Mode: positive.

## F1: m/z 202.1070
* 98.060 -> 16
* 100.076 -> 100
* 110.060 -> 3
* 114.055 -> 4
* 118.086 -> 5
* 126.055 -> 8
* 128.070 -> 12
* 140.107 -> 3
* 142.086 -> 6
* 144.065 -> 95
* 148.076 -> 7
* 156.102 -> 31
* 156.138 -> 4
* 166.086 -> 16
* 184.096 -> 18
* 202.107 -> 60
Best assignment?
Composition C9H16NO4+; not identified further. Confidence 0.99. RT = 21 s.
Peak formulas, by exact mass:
98.060 = C5H8NO+
100.076 = C5H10NO+
118.086 = C5H12NO2+ loss of C4H4O2
126.055 = C6H8NO2+ loss of C3H8O2
128.070 = C6H10NO2+ loss of C3H6O2
142.086 = C7H12NO2+ loss of C2H4O2
144.065 = C6H10NO3+ loss of C3H6O
148.076 = C9H10NO+ loss of 3 H2O
156.102 = C8H14NO2+ loss of CH2O2
166.086 = C9H12NO2+ loss of 2 H2O
184.096 = C9H14NO3+ loss of H2O
202.107 = C9H16NO4+ precursor

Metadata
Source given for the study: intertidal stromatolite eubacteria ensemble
MS platform: Q Exactive
Preparation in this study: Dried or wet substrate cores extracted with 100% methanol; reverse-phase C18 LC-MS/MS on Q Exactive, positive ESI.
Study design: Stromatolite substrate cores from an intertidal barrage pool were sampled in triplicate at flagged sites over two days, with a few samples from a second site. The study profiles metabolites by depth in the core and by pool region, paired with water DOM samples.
Sample metadata: setting: Lower of pool; material: stromatolite substrate core; extract: methanol (100%); time: day 2; method: C18 reverse phase, positive ESI, Q Exactive; core depth: middle
Data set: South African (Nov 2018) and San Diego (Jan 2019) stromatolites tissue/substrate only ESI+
